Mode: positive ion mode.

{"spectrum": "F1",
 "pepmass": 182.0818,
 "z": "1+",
 "peakList": {"41.038": 3, "43.017": [68, "C2H3O+"], "45.033": [45, "C2H5O+"], "87.044": [100, "C4H7O2+ (loss of C5H5NO)"], "96.044": [98, "C5H6NO+ (loss of C4H6O2)"], "109.076": 5}}
C9H12NO3+; most likely C9H12NO3 as [M]+. No structure assigned. Estimated probability 0.85. Observed at 766 s.
Candidates for C9H12NO3 [M]+, with the chance of each: 20% O=C(O)CCC[n+]1cccc(O)c1 (in silico); 80% not listed

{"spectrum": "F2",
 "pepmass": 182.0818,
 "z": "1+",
 "peakList": {"41.038": [29, "C3H5+"], "43.017": [73, "C2H3O+"], "43.053": 3, "44.997": 3, "45.033": [100, "C2H5O+"], "68.049": [16, "C4H6N+"], "69.033": 2, "78.034": [7, "C5H4N+"], "87.044": [10, "C4H7O2+ (loss of C5H5NO)"], "96.044": [52, "C5H6NO+ (loss of C4H6O2)"]}}
C9H12NO3+; most likely C9H12NO3 as [M]+. No structure assigned. Estimated probability 0.77. Observed at 766 s.
Candidates for C9H12NO3 [M]+, with the chance of each: 20% O=C(O)CCC[n+]1cccc(O)c1 (in silico); 80% not listed

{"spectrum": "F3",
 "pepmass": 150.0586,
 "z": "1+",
 "peakList": {"56.049": [85, "C3H6N+ (loss of C2H6O2S)"], "61.010": [28, "C2H5S+ (loss of C3H7NO2)"], "74.023": [4, "C2H4NO2+ (loss of C3H8S)"], "74.060": [6, "C3H8NO+ (loss of C2H4OS)"], "84.045": [4, "C4H6NO+ (loss of CH6OS)"], "87.026": [6, "C4H7S+ (loss of CH5NO2)"], "102.055": [26, "C4H8NO2+ (loss of CH4S)"], "104.053": [100, "C4H10NS+ (loss of CH2O2)"], "133.032": [65, "C5H9O2S+ (loss of NH3)"], "150.058": [17, "precursor"]}}
[M+H]+, C5H11NO2S, CSCCC(N)C(=O)O, Methionine [level 2]. Observed at 767 s.

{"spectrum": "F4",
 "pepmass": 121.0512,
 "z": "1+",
 "peakList": {"40.018": [35, "C2H2N+ (loss of C3H3N3)"], "43.029": 6, "52.018": [21, "C3H2N+ (loss of C2H3N3)"], "67.029": [100, "C3H3N2+ (loss of C2H2N2)"], "77.013": 2, "94.040": [29, "C4H4N3+ (loss of HCN)"], "121.051": [4, "precursor"]}}
Putatively Purine (C5H4N4, [M+H]+): c1ncc2nc[nH]c2n1 Isomers are not excluded. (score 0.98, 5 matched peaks). Observed at 770 s.

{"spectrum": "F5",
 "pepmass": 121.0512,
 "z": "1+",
 "peakList": {"43.028": 2, "52.018": [4, "C3H2N+ (loss of C2H3N3)"], "66.033": 1, "67.029": [11, "C3H3N2+ (loss of C2H2N2)"], "94.040": [45, "C4H4N3+ (loss of HCN)"], "121.051": [100, "precursor"]}}
[M+H]+ of Purine (C5H4N4); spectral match. c1ncnc2[nH]cnc12. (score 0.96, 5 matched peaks). Observed at 771 s.

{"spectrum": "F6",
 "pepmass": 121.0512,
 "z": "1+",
 "peakList": {"40.018": [42, "C2H2N+ (loss of C3H3N3)"], "43.029": 3, "52.018": [19, "C3H2N+ (loss of C2H3N3)"], "67.029": [100, "C3H3N2+ (loss of C2H2N2)"], "77.013": 3, "94.040": [26, "C4H4N3+ (loss of HCN)"], "121.051": [4, "precursor"]}}
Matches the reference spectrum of Purine. Formula C5H4N4, ion [M+H]+, structure c1ncc2nc[nH]c2n1. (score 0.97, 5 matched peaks). Observed at 771 s.

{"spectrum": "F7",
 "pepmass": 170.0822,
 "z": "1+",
 "peakList": {"45.033": [14, "C2H5O+"], "53.038": [4, "C4H5+"], "57.033": 4, "80.049": 3, "96.044": [5, "C5H6NO+ (loss of C3H6O2)"], "108.044": [100, "C6H6NO+ (loss of C2H6O2)"], "126.055": [10, "C6H8NO2+ (loss of C2H4O)"], "170.081": [14, "precursor"]}}
Composition C8H12NO3+; not identified further. Estimated probability 0.96. Observed at 772 s.

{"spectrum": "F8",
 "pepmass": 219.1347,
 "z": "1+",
 "peakList": {"41.038": [5, "C3H5+"], "42.033": [5, "C2H4N+"], "44.049": 3, "55.054": [6, "C4H7+"], "56.049": [29, "C3H6N+"], "67.054": [15, "C5H7+"], "69.058": 4, "70.065": 3, "84.081": [100, "C5H10N+"], "96.081": [5, "C6H10N+"]}}
C9H19N2O4+; most likely C9H18N2O4 as [M+H]+. No structure assigned. Class: Carboxylic acids and derivatives. Estimated probability 0.96. Observed at 780 s.

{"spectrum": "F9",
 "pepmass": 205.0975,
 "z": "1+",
 "peakList": {"118.065": [34, "C8H8N+ from *c1c[nH]c2ccccc12"], "130.065": [5, "C9H8N+ indolylmethyl (quinolinium)"], "132.080": [16, "C9H10N+ from *Cc1c[nH]c2ccccc12"], "142.065": [4, "C10H8N+ (loss of CH5NO2)"], "143.073": 5, "144.080": [26, "C10H10N+ (loss of CH3NO2)"], "146.059": [100, "C9H8NO+ (loss of C2H5NO)"], "159.091": [11, "C10H11N2+ tryptophan immonium"], "170.059": [11, "C11H8NO+ (loss of H2O + NH3)"], "188.070": [13, "C11H10NO2+ (loss of NH3)"]}}
Level 2: Tryptophan | C11H12N2O2 | [M+H]+ | c1ccc2[nH]cc(CC(N)C(=O)O)c2c1 Isomers are not excluded. Observed at 783 s.

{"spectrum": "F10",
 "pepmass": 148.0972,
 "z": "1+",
 "peakList": {"58.065": [4, "C3H8N+ (loss of C3H6O3)"], "59.073": 4, "74.059": [3, "C3H8NO+ (loss of C3H6O2)"], "84.080": [12, "C5H10N+ (loss of CH2O2 + H2O)"], "86.096": [4, "C5H12N+ (loss of CH2O3)"], "102.091": [20, "C5H12NO+ (loss of CH2O2)"], "104.070": [5, "C4H10NO2+ (loss of C2H4O)"], "118.086": [5, "C5H12NO2+ (loss of CH2O)"], "130.086": [32, "C6H12NO2+ (loss of H2O)"], "148.097": [100, "precursor"]}}
Composition C6H14NO3+; not identified further. Estimated probability 1.00. Observed at 784 s.

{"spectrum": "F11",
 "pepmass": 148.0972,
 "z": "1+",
 "peakList": {"42.033": [13, "C2H4N+"], "44.049": [8, "C2H6N+"], "46.064": [6, "C2H8N+"], "56.049": [10, "C3H6N+ (loss of C3H8O3)"], "58.065": [100, "C3H8N+ (loss of C3H6O3)"], "59.072": 7, "68.049": [7, "C4H6N+ (loss of C2H8O3)"], "69.057": 6, "70.065": [14, "C4H8N+ (loss of C2H6O3)"], "74.024": [7, "C2H4NO2+ (loss of C4H10O)"]}}
Composition C6H14NO3+; not identified further. Estimated probability 1.00. Observed at 785 s.

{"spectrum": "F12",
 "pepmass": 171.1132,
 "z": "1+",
 "peakList": {"56.049": [4, "C3H6N+"], "57.057": 3, "84.080": 3, "108.081": [19, "C7H10N+ (loss of CH5NO2)"], "124.075": 2, "125.107": [100, "C7H13N2+ (loss of CH2O2)"], "154.086": [12, "C8H12NO2+ (loss of NH3)"], "171.113": [29, "precursor"]}}
C8H15N2O2+; most likely C8H14N2O2 as [M+H]+. No structure assigned. Estimated probability 0.90. Observed at 786 s.

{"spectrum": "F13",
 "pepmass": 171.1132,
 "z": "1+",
 "peakList": {"42.034": [39, "C2H4N+"], "56.049": [19, "C3H6N+"], "57.057": 100, "58.065": [35, "C3H8N+"], "68.049": [22, "C4H6N+"], "80.048": 19, "84.080": [17, "C5H10N+ (loss of C3H5NO2)"], "93.057": [12, "C6H7N+•"], "108.081": [29, "C7H10N+ (loss of CH5NO2)"], "125.107": [20, "C7H13N2+ (loss of CH2O2)"]}}
C8H15N2O2+; most likely C8H14N2O2 as [M+H]+. No structure assigned. Estimated probability 0.96. Observed at 786 s.

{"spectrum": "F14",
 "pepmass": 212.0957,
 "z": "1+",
 "peakList": {"41.038": [11, "C3H5+"], "45.033": [4, "C2H5O+"], "46.065": [5, "C2H8N+"], "58.065": [10, "C3H8N+"], "59.049": [10, "C3H7O+"], "72.080": [24, "C4H10N+"], "90.091": [38, "C4H12NO+"], "123.011": [36, "C3H7O3S+ (loss of C4H11NO)"], "168.068": [17, "C5H14NO3S+ (loss of C2H4O)"], "212.095": [100, "precursor"]}}
Composition C7H18NO4S+; not identified further. Estimated probability 1.00. Observed at 788 s.

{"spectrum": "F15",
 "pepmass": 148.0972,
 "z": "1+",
 "peakList": {"58.065": [75, "C3H8N+ (loss of C3H6O3)"], "59.073": 100, "60.080": [7, "C3H10N+ (loss of C3H4O3)"], "84.080": [38, "C5H10N+ (loss of CH2O2 + H2O)"], "86.096": [10, "C5H12N+ (loss of CH2O3)"], "89.047": 6, "100.076": [5, "C5H10NO+ (loss of CH4O2)"], "102.091": [11, "C5H12NO+ (loss of CH2O2)"], "118.086": [22, "C5H12NO2+ (loss of CH2O)"], "148.097": [30, "precursor"]}}
Composition C6H14NO3+; not identified further. Class: Carboxylic acids and derivatives. Estimated probability 1.00. Observed at 789 s.

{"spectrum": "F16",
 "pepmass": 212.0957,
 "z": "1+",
 "peakList": {"41.038": [12, "C3H5+"], "45.033": [4, "C2H5O+"], "46.065": [6, "C2H8N+"], "58.065": [10, "C3H8N+"], "59.049": [9, "C3H7O+"], "72.080": [24, "C4H10N+"], "90.091": [35, "C4H12NO+"], "123.011": [37, "C3H7O3S+ (loss of C4H11NO)"], "168.068": [19, "C5H14NO3S+ (loss of C2H4O)"], "212.095": [100, "precursor"]}}
Composition C7H18NO4S+; not identified further. Estimated probability 1.00. Observed at 791 s.

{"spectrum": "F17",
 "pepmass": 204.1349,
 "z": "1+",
 "peakList": {"46.065": [88, "C2H8N+"], "57.044": [17, "C2H5N2+"], "71.049": [65, "C4H7O+"], "71.059": [61, "C3H7N2+"], "88.086": [9, "C3H10N3+"], "117.054": [9, "C5H9O3+ (loss of C3H9N3)"], "134.081": [9, "C5H12NO3+ (loss of C3H6N2)"], "138.054": 8, "158.128": [100, "C7H16N3O+ (loss of CH2O2)"], "204.134": [39, "precursor"]}}
C8H18N3O3+; most likely C8H17N3O3 as [M+H]+. No structure assigned. Estimated probability 0.99. Observed at 793 s.

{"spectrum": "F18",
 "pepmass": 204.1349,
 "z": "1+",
 "peakList": {"46.065": [100, "C2H8N+"], "57.045": [12, "C2H5N2+"], "71.049": [63, "C4H7O+"], "71.059": 49, "88.086": [10, "C3H10N3+"], "117.054": [12, "C5H9O3+ (loss of C3H9N3)"], "134.080": [11, "C5H12NO3+ (loss of C3H6N2)"], "138.055": 10, "158.128": [95, "C7H16N3O+ (loss of CH2O2)"], "204.134": [45, "precursor"]}}
C8H18N3O3+; most likely C8H17N3O3 as [M+H]+. No structure assigned. Estimated probability 0.99. Observed at 794 s.

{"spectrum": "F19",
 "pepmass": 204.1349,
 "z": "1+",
 "peakList": {"41.038": [18, "C3H5+"], "43.018": [12, "C2H3O+"], "43.028": 7, "43.054": [50, "C3H7+"], "44.049": [11, "C2H6N+"], "46.065": [100, "C2H8N+"], "56.049": [7, "C3H6N+"], "57.044": [15, "C2H5N2+"], "71.048": [69, "C4H7O+"], "71.059": 71}}
C8H18N3O3+; most likely C8H17N3O3 as [M+H]+. No structure assigned. Estimated probability 0.99. Observed at 795 s.

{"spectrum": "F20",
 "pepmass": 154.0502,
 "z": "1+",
 "peakList": {"59.012": 4, "80.048": [8, "C5H6N+ (loss of C2H2O3)"], "81.033": [5, "C5H5O+ (loss of C2H3NO2)"], "92.049": [5, "C6H6N+ (loss of CH2O3)"], "96.044": [26, "C5H6NO+ (loss of C2H2O2)"], "108.045": [13, "C6H6NO+ (loss of CH2O2)"], "109.051": [68, "C6H7NO+•"], "110.060": [5, "C6H8NO+ (loss of CO2)"], "136.039": [10, "C7H6NO2+ (loss of H2O)"], "154.050": [100, "precursor"]}}
Level 3: related to the [M+H]+ ion of 3-Pyridylacetic acid, O=C(O)Cc1cccnc1, with +O (+15.9949 Da). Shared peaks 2, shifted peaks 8. Formula C7H7NO3, [M+H]+. Reads as an extra oxygen (hydroxylated or oxidized form). The formula is firmer than the structure. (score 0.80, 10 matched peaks). Observed at 796 s.

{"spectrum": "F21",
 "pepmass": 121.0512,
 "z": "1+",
 "peakList": {"43.028": 2, "52.018": [2, "C3H2N+ (loss of C2H3N3)"], "67.028": [12, "C3H3N2+ (loss of C2H2N2)"], "77.039": 1, "94.039": [48, "C4H4N3+ (loss of HCN)"], "121.051": [100, "precursor"]}}
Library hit: Purine; C5H4N4; [M+H]+; c1ncc2nc[nH]c2n1. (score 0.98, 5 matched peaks). Observed at 798 s.

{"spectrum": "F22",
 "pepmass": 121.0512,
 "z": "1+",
 "peakList": {"40.018": [39, "C2H2N+ (loss of C3H3N3)"], "43.028": 3, "52.018": [18, "C3H2N+ (loss of C2H3N3)"], "67.029": [100, "C3H3N2+ (loss of C2H2N2)"], "77.013": 4, "94.040": [24, "C4H4N3+ (loss of HCN)"], "121.050": [5, "precursor"]}}
C5H4N4, seen as [M+H]+. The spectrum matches Purine, c1ncc2nc[nH]c2n1 (MSI level 2). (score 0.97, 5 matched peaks). Observed at 798 s.

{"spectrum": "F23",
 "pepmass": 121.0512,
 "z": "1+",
 "peakList": {"40.018": [33, "C2H2N+ (loss of C3H3N3)"], "43.028": 5, "52.018": [18, "C3H2N+ (loss of C2H3N3)"], "67.029": [100, "C3H3N2+ (loss of C2H2N2)"], "77.013": 3, "94.040": [26, "C4H4N3+ (loss of HCN)"], "121.051": [5, "precursor"]}}
Neutral formula C5H4N4 ([M+H]+); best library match Purine, SMILES c1ncnc2[nH]cnc12. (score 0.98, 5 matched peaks). Observed at 802 s.

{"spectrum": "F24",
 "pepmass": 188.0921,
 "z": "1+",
 "peakList": {"70.064": 2, "100.075": [7, "C5H10NO+ (loss of C3H4O3)"], "128.070": [100, "C6H10NO2+ (loss of C2H4O2)"], "142.086": [60, "C7H12NO2+ (loss of CH2O2)"], "188.091": [96, "precursor"]}}
C8H14NO4+; most likely C8H13NO4 as [M+H]+. No structure assigned. Estimated probability 0.99. Observed at 811 s.
Candidates for C8H13NO4 [M+H]+, with the chance of each: 46% 1-(2-carboxyethyl)pyrrolidine-2-carboxylic acid, O=C(O)CCN1CCCC1C(=O)O; 54% not listed

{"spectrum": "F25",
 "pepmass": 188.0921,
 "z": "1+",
 "peakList": {"70.065": [9, "C4H8N+"], "72.080": 3, "73.029": 2, "82.065": [9, "C5H8N+"], "100.075": [70, "C5H10NO+ (loss of C3H4O3)"], "128.070": [100, "C6H10NO2+ (loss of C2H4O2)"], "142.086": [63, "C7H12NO2+ (loss of CH2O2)"], "188.090": [3, "precursor"]}}
Level 3: related to the [M+H]+ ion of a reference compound, CC(=O)OCC(NC(C)C(=O)O)C(=O)O, with -O2 (-31.9898 Da). 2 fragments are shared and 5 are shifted. Likely C8H13NO4, observed as [M+H]+. Reads as two oxygens fewer. The scaffold is a hypothesis. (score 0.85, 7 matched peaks). Observed at 811 s.

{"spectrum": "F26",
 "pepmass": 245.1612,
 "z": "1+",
 "peakList": {"70.065": [72, "C4H8N+"], "71.049": [38, "C4H7O+ from *C(=O)CCC"], "88.075": [26, "C4H10NO+ from *NC(=O)CCC"], "112.086": [33, "C5H10N3+"], "115.086": [49, "C5H11N2O+"], "116.070": [88, "C5H10NO2+"], "158.092": [100, "C6H12N3O2+ from *C(CCCN=C(N)N)C(=O)O"], "175.118": [66, "C6H15N4O2+ from *NC(CCCN=C(N)N)C(=O)O"], "186.112": [78, "C9H16NO3+ from *CCCC(NC(=O)CCC)C(=O)O"], "228.134": [25, "C10H18N3O3+ (loss of NH3)"]}}
[M+H]+, C10H20N4O3, C(CCC(NC(=O)CCC)C(=O)O)N=C(N)N, C4:0 N-Acyl Arginine [level 2] No standard was run, so an isomer is possible. Observed at 813 s.

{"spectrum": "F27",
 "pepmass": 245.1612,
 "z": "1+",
 "peakList": {"41.038": [5, "C3H5+"], "43.054": [35, "C3H7+"], "58.064": 3, "60.055": 11, "70.065": [100, "C4H8N+"], "71.049": [16, "C4H7O+"], "72.080": [12, "C4H10N+"], "88.075": [8, "C4H10NO+"], "97.075": [5, "C5H9N2+"], "112.086": [5, "C5H10N3+"]}}
C10H21N4O3+; most likely C10H20N4O3 as [M+H]+. No structure assigned. Class: Carboxylic acids and derivatives. Estimated probability 0.93. Observed at 813 s.

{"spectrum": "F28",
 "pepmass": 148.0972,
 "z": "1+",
 "peakList": {"74.024": [33, "C2H4NO2+ (loss of C4H10O)"], "84.081": [13, "C5H10N+ (loss of CH2O2 + H2O)"], "102.055": [4, "C4H8NO2+ (loss of C2H6O)"], "102.091": [100, "C5H12NO+ (loss of CH2O2)"], "130.086": [7, "C6H12NO2+ (loss of H2O)"], "148.097": [85, "precursor"]}}
Composition C6H14NO3+; not identified further. Class: Carboxylic acids and derivatives. Estimated probability 1.00. Observed at 814 s.

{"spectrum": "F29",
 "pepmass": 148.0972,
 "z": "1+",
 "peakList": {"42.034": 7, "46.028": [4, "CH4NO+"], "56.049": [4, "C3H6N+ (loss of C3H8O3)"], "58.065": [8, "C3H8N+ (loss of C3H6O3)"], "72.080": 7, "74.023": [22, "C2H4NO2+ (loss of C4H10O)"], "84.080": [100, "C5H10N+ (loss of CH2O2 + H2O)"], "102.054": [10, "C4H8NO2+ (loss of C2H6O)"], "102.091": [79, "C5H12NO+ (loss of CH2O2)"], "148.097": [4, "precursor"]}}
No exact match. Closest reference: threonine, CC(O)C(N)C(=O)O ([M+H]+ 120.0655), shifted by +28.0313 (+C2H4). 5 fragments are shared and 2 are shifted. Likely C6H13NO3, observed as [M+H]+. The formula is firmer than the structure. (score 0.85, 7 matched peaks). Observed at 815 s.

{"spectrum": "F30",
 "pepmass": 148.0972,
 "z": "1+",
 "peakList": {"41.038": [15, "C3H5+"], "42.034": [91, "C2H4N+"], "44.049": [49, "C2H6N+"], "55.017": [17, "C3H3O+ (loss of C3H11NO2)"], "56.049": [69, "C3H6N+ (loss of C3H8O3)"], "58.065": [35, "C3H8N+ (loss of C3H6O3)"], "70.065": [15, "C4H8N+ (loss of C2H6O3)"], "71.072": 18, "72.080": [13, "C4H10N+ (loss of C2H4O3)"], "84.080": [100, "C5H10N+ (loss of CH2O2 + H2O)"]}}
Composition C6H14NO3+; not identified further. Estimated probability 1.00. Observed at 815 s.

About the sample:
Source: Mus musculus
Acquired on: Agilent 6545 series quadrupole
This injection: mouse group: A; time: day 0; material: feces; treatment: naive, no treatment; strain: C57BL/6
Data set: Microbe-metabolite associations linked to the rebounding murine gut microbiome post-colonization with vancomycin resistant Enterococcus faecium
